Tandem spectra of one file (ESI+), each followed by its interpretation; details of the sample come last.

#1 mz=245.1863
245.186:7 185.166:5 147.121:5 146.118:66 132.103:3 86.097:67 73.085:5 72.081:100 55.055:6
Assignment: C12H25N2O3+; most likely C12H24N2O3 as [M+H]+. No structure assigned. Elutes at 2.2 min.
Peak assignments: 55.055 C4H7+; 72.081 C4H10N+; 86.097 C5H12N+; 146.118 C7H16NO2+; 185.166 C10H21N2O+; 245.186 C12H25N2O3+ (precursor)

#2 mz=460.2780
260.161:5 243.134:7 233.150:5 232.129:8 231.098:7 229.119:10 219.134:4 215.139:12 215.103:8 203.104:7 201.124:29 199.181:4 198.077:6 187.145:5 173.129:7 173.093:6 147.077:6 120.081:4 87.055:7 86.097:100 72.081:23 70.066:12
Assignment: C20H38N5O7+; most likely C20H37N5O7 as [M+H]+. No structure assigned. Elutes at 1.9 min.
Peak assignments: 70.066 C4H8N+; 72.081 C4H10N+; 86.097 C5H12N+; 87.055 C3H7N2O+; 120.081 C8H10N+; 147.077 C5H11N2O3+; 173.093 C7H13N2O3+; 173.129 C8H17N2O2+; 187.145 C9H19N2O2+; 199.181 C11H23N2O+; 201.124 C9H17N2O3+; 203.104 C8H15N2O4+; 215.103 C9H15N2O4+; 215.139 C10H19N2O3+; 219.134 C9H19N2O4+; 229.119 C10H17N2O4+; 231.098 C9H15N2O5+; 232.129 C9H18N3O4+; 233.150 C10H21N2O4+; 243.134 C11H19N2O4+; 260.161 C11H22N3O4+

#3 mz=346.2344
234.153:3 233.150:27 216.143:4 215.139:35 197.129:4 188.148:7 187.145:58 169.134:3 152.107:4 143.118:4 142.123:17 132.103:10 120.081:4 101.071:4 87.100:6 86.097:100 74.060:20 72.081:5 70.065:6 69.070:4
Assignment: The ion is C16H32N3O5+. Elutes at 2.2 min.
Peak assignments: 69.070 C5H9+; 70.065 C4H8N+; 72.081 C4H10N+; 74.060 C3H8NO+; 86.097 C5H12N+; 101.071 C4H9N2O+; 132.103 C6H14NO2+; 142.123 C8H16NO+; 143.118 C7H15N2O+; 187.145 C9H19N2O2+; 197.129 C10H17N2O2+; 215.139 C10H19N2O3+; 233.150 C10H21N2O4+

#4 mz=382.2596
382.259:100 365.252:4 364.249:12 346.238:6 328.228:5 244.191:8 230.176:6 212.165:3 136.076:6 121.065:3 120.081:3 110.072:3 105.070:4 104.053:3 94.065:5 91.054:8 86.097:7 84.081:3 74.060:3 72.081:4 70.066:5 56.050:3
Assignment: C21H36NO5+; most likely C21H35NO5 as [M+H]+. No structure assigned. Elutes at 2.2 min.
Peak assignments: 56.050 C3H6N+; 70.066 C4H8N+; 72.081 C4H10N+; 74.060 C3H8NO+; 84.081 C5H10N+; 86.097 C5H12N+; 91.054 C7H7+; 94.065 C6H8N+; 105.070 C8H9+; 120.081 C8H10N+; 121.065 C8H9O+; 136.076 C8H10NO+; 212.165 C12H22NO2+; 230.176 C12H24NO3+; 244.191 C13H26NO3+; 328.228 C21H30NO2+; 346.238 C21H32NO3+; 364.249 C21H34NO4+; 382.259 C21H36NO5+ (precursor)

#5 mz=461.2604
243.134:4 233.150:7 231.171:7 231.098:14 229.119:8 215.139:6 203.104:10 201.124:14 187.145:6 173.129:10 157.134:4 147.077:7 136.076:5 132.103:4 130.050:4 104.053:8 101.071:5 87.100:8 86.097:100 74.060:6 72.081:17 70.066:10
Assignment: C20H37N4O8+; most likely C20H36N4O8 as [M+H]+. No structure assigned. Elutes at 2.0 min.
Peak assignments: 70.066 C4H8N+; 72.081 C4H10N+; 74.060 C3H8NO+; 86.097 C5H12N+; 101.071 C4H9N2O+; 130.050 C5H8NO3+; 132.103 C6H14NO2+; 136.076 C8H10NO+; 147.077 C5H11N2O3+; 173.129 C8H17N2O2+; 187.145 C9H19N2O2+; 201.124 C9H17N2O3+; 203.104 C8H15N2O4+; 215.139 C10H19N2O3+; 229.119 C10H17N2O4+; 231.098 C9H15N2O5+; 231.171 C11H23N2O3+; 233.150 C10H21N2O4+; 243.134 C11H19N2O4+

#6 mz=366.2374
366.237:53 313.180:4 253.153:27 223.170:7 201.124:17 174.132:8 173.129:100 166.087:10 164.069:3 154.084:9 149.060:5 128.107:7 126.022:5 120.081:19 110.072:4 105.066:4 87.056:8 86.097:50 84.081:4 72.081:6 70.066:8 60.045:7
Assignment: C17H33N3NaO4+; most likely C17H33N3O4 as [M+Na]+. No structure assigned. Elutes at 2.4 min.
Peak assignments: 60.045 C2H6NO+; 70.066 C4H8N+; 72.081 C4H10N+; 86.097 C5H12N+; 87.056 C3H7N2O+; 120.081 C8H10N+; 128.107 C7H14NO+; 149.060 C9H9O2+; 154.084 C6H13NNaO2+; 166.087 C9H12NO2+; 173.129 C8H17N2O2+; 201.124 C9H17N2O3+; 223.170 C14H23O2+; 253.153 C11H22N2NaO3+; 366.237 C17H33N3NaO4+ (precursor)

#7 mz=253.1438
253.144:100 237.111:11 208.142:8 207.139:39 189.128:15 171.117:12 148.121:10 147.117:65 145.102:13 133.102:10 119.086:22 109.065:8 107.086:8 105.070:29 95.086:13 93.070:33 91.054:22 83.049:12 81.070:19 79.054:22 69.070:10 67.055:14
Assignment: C14H21O4+; most likely C14H20O4 as [M+H]+. No structure assigned. Elutes at 2.3 min.
Peak assignments: 67.055 C5H7+; 69.070 C5H9+; 79.054 C6H7+; 81.070 C6H9+; 83.049 C5H7O+; 91.054 C7H7+; 93.070 C7H9+; 95.086 C7H11+; 105.070 C8H9+; 107.086 C8H11+; 109.065 C7H9O+; 119.086 C9H11+; 133.102 C10H13+; 145.102 C11H13+; 147.117 C11H15+; 171.117 C13H15+; 189.128 C13H17O+; 207.139 C13H19O2+; 253.144 C14H21O4+ (precursor)

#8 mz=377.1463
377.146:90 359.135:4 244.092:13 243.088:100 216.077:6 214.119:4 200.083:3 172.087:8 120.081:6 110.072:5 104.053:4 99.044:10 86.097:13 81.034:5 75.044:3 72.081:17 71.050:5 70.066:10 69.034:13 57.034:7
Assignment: Tentative: Riboflavin (C17H20N4O6, [M+H]+), Cc1cc2nc3c(=O)[nH]c(=O)nc-3n(CC(O)C(O)C(O)CO)c2cc1C, or a close isomer. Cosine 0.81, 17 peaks. Elutes at 2.0 min.
Peak assignments: 57.034 C3H5O+; 69.034 C4H5O+; 71.050 C4H7O+; 75.044 C3H7O2+; 81.034 C5H5O+; 99.044 C5H7O2+; 172.087 C10H10N3+; 200.083 C11H10N3O+; 216.077 C11H10N3O2+; 243.088 C12H11N4O2+; 359.135 C17H19N4O5+; 377.146 C17H21N4O6+ (precursor)

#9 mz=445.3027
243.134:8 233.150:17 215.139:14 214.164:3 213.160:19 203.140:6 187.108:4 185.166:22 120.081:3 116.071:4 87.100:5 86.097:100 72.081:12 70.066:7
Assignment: C21H41N4O6+; most likely C21H40N4O6 as [M+H]+. No structure assigned. Elutes at 2.0 min.
Peak assignments: 70.066 C4H8N+; 72.081 C4H10N+; 86.097 C5H12N+; 116.071 C5H10NO2+; 185.166 C10H21N2O+; 203.140 C9H19N2O3+; 213.160 C11H21N2O2+; 215.139 C10H19N2O3+; 233.150 C10H21N2O4+; 243.134 C11H19N2O4+

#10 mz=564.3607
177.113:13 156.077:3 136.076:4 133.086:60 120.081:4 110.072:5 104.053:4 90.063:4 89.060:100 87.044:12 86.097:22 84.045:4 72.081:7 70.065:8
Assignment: The ion is C24H54NO13+. Class: Organooxygen compounds. Elutes at 2.4 min.
Peak assignments: 87.044 C4H7O2+; 89.060 C4H9O2+; 133.086 C6H13O3+; 177.113 C8H17O4+

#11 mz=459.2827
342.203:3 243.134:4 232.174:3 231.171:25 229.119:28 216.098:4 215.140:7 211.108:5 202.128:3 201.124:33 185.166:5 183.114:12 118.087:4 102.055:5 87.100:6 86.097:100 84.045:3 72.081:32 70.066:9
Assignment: C21H39N4O7+; most likely C21H38N4O7 as [M+H]+. No structure assigned. Elutes at 2.2 min.
Peak assignments: 70.066 C4H8N+; 72.081 C4H10N+; 86.097 C5H12N+; 102.055 C4H8NO2+; 183.114 C9H15N2O2+; 185.166 C10H21N2O+; 201.124 C9H17N2O3+; 211.108 C10H15N2O3+; 215.140 C10H19N2O3+; 229.119 C10H17N2O4+; 231.171 C11H23N2O3+; 243.134 C11H19N2O4+
Structure candidates for C21H38N4O7 [M+H]+, most likely first: 0.16 CC(C)CC(NC(=O)C(NC(=O)C(N)CCC(=O)O)C(C)C)C(=O)NC(C(=O)O)C(C)C (in silico); 0.84 other

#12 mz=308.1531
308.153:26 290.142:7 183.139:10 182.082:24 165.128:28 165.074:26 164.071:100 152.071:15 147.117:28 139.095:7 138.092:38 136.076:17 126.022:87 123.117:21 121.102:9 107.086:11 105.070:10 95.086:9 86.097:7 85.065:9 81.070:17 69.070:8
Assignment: C13H26NO5S+; most likely C13H25NO5S as [M+H]+. No structure assigned. Elutes at 2.4 min.
Peak assignments: 69.070 C5H9+; 81.070 C6H9+; 85.065 C5H9O+; 86.097 C5H12N+; 95.086 C7H11+; 105.070 C8H9+; 107.086 C8H11+; 121.102 C9H13+; 123.117 C9H15+; 126.022 C2H8NO3S+; 136.076 C8H10NO+; 138.092 C8H12NO+; 147.117 C11H15+; 152.071 C8H10NO2+; 164.071 C9H10NO2+; 165.128 C11H17O+; 183.139 C11H19O2+; 290.142 C13H24NO4S+; 308.153 C13H26NO5S+ (precursor)

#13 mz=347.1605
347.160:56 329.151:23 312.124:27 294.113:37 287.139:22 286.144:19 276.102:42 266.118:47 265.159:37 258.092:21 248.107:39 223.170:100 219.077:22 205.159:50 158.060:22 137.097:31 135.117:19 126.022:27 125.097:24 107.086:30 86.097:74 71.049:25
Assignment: Formula C18H22N2O5 ([M+H]+), rings plus double bonds: 9. No structure assigned. Elutes at 2.4 min.
Peak assignments: 71.049 C4H7O+; 86.097 C5H12N+; 107.086 C8H11+; 125.097 C8H13O+; 135.117 C10H15+; 137.097 C9H13O+; 158.060 C10H8NO+; 205.159 C14H21O+; 219.077 C11H11N2O3+; 248.107 C17H14NO+; 258.092 C18H12NO+; 266.118 C17H16NO2+; 276.102 C18H14NO2+; 286.144 C17H20NO3+; 287.139 C16H19N2O3+; 294.113 C18H16NO3+; 312.124 C18H18NO4+; 329.151 C18H21N2O4+; 347.160 C18H23N2O5+ (precursor)

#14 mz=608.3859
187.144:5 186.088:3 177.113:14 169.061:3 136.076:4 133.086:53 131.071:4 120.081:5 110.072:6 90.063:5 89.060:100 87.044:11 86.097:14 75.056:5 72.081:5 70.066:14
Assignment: C26H54O14, seen as [M+NH4]+; assigned to HO-PEG13-OH, OCCOCCOCCOCCOCCOCCOCCOCCOCCOCCOCCOCCOCCO. Elutes at 2.4 min.
Peak assignments: 87.044 C4H7O2+; 89.060 C4H9O2+ (piece *CCOCCO); 131.071 C6H11O3+; 133.086 C6H13O3+ (piece *CCOCCOCCO); 177.113 C8H17O4+ (piece *CCOCCOCCOCCO)
Structure candidates for C26H54O14 [M+NH4]+, most likely first: 0.94 HO-PEG13-OH, OCCOCCOCCOCCOCCOCCOCCOCCOCCOCCOCCOCCOCCO; 0.06 other

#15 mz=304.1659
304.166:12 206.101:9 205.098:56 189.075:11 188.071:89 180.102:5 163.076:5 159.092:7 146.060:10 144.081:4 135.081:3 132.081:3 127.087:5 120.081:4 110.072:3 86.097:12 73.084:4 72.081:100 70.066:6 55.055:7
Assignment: Neutral formula C16H21N3O3 ([M+H]+); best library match Val-trp, SMILES CC(C)C(N)C(=O)NC(Cc1c[nH]c2ccccc12)C(=O)O. Elutes at 2.0 min.
Peak assignments: 55.055 C4H7+; 70.066 C4H8N+; 72.081 C4H10N+ valine immonium; 86.097 C5H12N+; 110.072 C5H8N3+; 120.081 C8H10N+; 127.087 C6H11N2O+; 132.081 C9H10N+ (piece *Cc1c[nH]c2ccccc12); 135.081 C9H11O+; 144.081 C10H10N+; 146.060 C9H8NO+; 159.092 C10H11N2+ tryptophan immonium; 163.076 C10H11O2+; 180.102 C10H14NO2+; 188.071 C11H10NO2+ (piece *C(Cc1c[nH]c2ccccc12)C(=O)O); 205.098 C11H13N2O2+ (piece *NC(Cc1c[nH]c2ccccc12)C(=O)O); 304.166 C16H22N3O3+ (precursor)

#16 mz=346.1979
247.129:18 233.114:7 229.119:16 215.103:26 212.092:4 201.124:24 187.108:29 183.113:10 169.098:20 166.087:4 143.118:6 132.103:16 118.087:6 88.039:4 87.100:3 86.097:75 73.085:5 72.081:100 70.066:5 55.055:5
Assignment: C15H28N3O6+; most likely C15H27N3O6 as [M+H]+. No structure assigned. Elutes at 1.9 min.
Peak assignments: 55.055 C4H7+; 70.066 C4H8N+; 72.081 C4H10N+; 86.097 C5H12N+; 88.039 C3H6NO2+; 118.087 C5H12NO2+; 132.103 C6H14NO2+; 143.118 C7H15N2O+; 169.098 C8H13N2O2+; 183.113 C9H15N2O2+; 187.108 C8H15N2O3+; 201.124 C9H17N2O3+; 212.092 C10H14NO4+; 215.103 C9H15N2O4+; 229.119 C10H17N2O4+; 233.114 C9H17N2O5+; 247.129 C10H19N2O5+
Structure candidates for C15H27N3O6 [M+H]+, most likely first: 0.09 Val-Asp-Ile, CCC(C)C(NC(=O)C(CC(=O)O)NC(=O)C(N)C(C)C)C(=O)O; 0.07 Val-Asp-Leu, CC(C)CC(NC(=O)C(CC(=O)O)NC(=O)C(N)C(C)C)C(=O)O; 0.84 other

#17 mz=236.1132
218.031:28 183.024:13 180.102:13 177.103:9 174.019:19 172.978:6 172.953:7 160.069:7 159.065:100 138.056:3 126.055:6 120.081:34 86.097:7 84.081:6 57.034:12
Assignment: The ion is C9H18NO6+. Elutes at 2.0 min.
Peak assignments: 57.034 C3H5O+; 159.065 C7H11O4+

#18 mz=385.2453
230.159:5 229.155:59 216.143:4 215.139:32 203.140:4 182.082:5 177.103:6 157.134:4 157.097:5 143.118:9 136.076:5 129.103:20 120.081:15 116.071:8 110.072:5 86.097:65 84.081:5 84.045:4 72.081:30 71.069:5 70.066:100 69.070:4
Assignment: C18H33N4O5+; most likely C18H32N4O5 as [M+H]+. No structure assigned. Elutes at 2.1 min.
Peak assignments: 70.066 C4H8N+; 72.081 C4H10N+; 84.045 C4H6NO+; 84.081 C5H10N+; 86.097 C5H12N+; 110.072 C5H8N3+; 116.071 C5H10NO2+; 120.081 C8H10N+; 129.103 C6H13N2O+; 136.076 C8H10NO+; 143.118 C7H15N2O+; 157.097 C7H13N2O2+; 177.103 C10H13N2O+; 182.082 C9H12NO3+; 203.140 C9H19N2O3+; 215.139 C10H19N2O3+; 229.155 C11H21N2O3+

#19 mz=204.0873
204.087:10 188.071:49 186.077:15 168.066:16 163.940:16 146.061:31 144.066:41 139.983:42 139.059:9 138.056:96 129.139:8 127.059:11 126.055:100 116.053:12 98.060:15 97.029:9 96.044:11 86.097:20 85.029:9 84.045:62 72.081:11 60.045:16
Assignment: The ion is C8H14NO5+. Class: Organooxygen compounds. Elutes at 1.9 min.
Peak assignments: 60.045 C2H6NO+; 72.081 C4H10N+; 84.045 C4H6NO+; 85.029 C4H5O2+; 86.097 C5H12N+; 96.044 C5H6NO+; 97.029 C5H5O2+; 98.060 C5H8NO+; 126.055 C6H8NO2+; 138.056 C7H8NO2+; 144.066 C6H10NO3+; 168.066 C8H10NO3+; 186.077 C8H12NO4+; 204.087 C8H14NO5+ (precursor)

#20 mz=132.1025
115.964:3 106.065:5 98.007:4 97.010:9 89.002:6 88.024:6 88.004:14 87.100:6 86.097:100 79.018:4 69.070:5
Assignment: C6H14NO2+; most likely C6H13NO2 as [M+H]+. No structure assigned. Elutes at 2.2 min.
Peak assignments: 69.070 C5H9+; 86.097 C5H12N+
Structure candidates for C6H13NO2 [M+H]+, most likely first: 0.11 Leucine, CC(C)CC(N)C(=O)O; 0.06 Isoleucine, CCC(C)C(N)C(=O)O; 0.04 Norleucine, CCCCC(N)C(=O)O; 0.79 other

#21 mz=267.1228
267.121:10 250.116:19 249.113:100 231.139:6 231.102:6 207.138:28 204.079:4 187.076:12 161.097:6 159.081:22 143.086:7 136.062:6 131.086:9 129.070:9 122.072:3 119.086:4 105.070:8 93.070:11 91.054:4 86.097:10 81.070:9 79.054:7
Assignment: C14H19O5+; most likely C14H18O5 as [M+H]+. No structure assigned. Elutes at 2.5 min.
Peak assignments: 79.054 C6H7+; 81.070 C6H9+; 93.070 C7H9+; 105.070 C8H9+; 129.070 C10H9+; 131.086 C10H11+; 143.086 C11H11+; 159.081 C11H11O+; 161.097 C11H13O+; 187.076 C12H11O2+; 231.102 C14H15O3+; 249.113 C14H17O4+; 267.121 C14H19O5+ (precursor)

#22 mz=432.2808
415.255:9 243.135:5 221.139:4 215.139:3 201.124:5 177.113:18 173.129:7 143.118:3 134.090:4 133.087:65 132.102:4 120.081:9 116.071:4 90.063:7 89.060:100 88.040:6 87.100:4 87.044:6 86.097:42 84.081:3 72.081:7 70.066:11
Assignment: The ion is C18H42NO10+. Elutes at 2.1 min.
Peak assignments: 87.044 C4H7O2+; 89.060 C4H9O2+; 133.087 C6H13O3+; 177.113 C8H17O4+; 415.255 C18H39O10+

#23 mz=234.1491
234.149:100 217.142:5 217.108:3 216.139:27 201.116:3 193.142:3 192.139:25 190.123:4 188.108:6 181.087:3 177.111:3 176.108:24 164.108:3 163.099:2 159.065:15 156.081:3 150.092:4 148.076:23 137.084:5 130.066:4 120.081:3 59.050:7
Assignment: The ion is C14H20NO2+. Elutes at 2.3 min.
Peak assignments: 59.050 C3H7O+; 120.081 C8H10N+; 130.066 C9H8N+; 137.084 C8H11NO+•; 148.076 C9H10NO+; 150.092 C9H12NO+; 156.081 C11H10N+; 164.108 C10H14NO+; 176.108 C11H14NO+; 188.108 C12H14NO+; 190.123 C12H16NO+; 192.139 C12H18NO+; 216.139 C14H18NO+; 234.149 C14H20NO2+ (precursor)

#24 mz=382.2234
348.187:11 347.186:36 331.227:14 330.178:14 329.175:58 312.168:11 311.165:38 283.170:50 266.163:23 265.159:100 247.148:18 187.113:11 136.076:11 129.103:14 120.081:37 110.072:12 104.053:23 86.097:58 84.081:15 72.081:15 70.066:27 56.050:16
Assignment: The ion is C20H32NO6+. Elutes at 2.4 min.
Peak assignments: 187.113 C13H15O+; 247.148 C19H19+; 265.159 C19H21O+; 283.170 C19H23O2+; 311.165 C20H23O3+; 329.175 C20H25O4+; 347.186 C20H27O5+

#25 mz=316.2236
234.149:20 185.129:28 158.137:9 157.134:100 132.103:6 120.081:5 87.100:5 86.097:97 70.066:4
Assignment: C15H30N3O4+; most likely C15H29N3O4 as [M+H]+. No structure assigned. Elutes at 2.2 min.
Peak assignments: 86.097 C5H12N+; 120.081 C8H10N+; 132.103 C6H14NO2+; 157.134 C8H17N2O+; 185.129 C9H17N2O2+; 234.149 C14H20NO2+
Structure candidates for C15H29N3O4 [M+H]+, most likely first: 0.08 Ala-Ile-Ile, CCC(C)C(NC(=O)C(NC(=O)C(C)N)C(C)CC)C(=O)O; 0.06 Ala-Ile-Leu, CCC(C)C(NC(=O)C(C)N)C(=O)NC(CC(C)C)C(=O)O; 0.05 Ala-Leu-Ile, CCC(C)C(NC(=O)C(CC(C)C)NC(=O)C(C)N)C(=O)O; 0.03 Ala-Leu-Leu, CC(C)CC(NC(=O)C(CC(C)C)NC(=O)C(C)N)C(=O)O; 0.78 other

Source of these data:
Species: Mus musculus
Mass spectrometer: Q Exactive
Study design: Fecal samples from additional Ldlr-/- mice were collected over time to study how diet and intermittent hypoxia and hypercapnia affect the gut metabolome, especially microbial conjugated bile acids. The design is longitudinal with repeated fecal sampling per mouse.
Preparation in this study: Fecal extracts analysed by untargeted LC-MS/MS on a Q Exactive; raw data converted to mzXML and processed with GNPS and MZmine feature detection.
Material: feces
Data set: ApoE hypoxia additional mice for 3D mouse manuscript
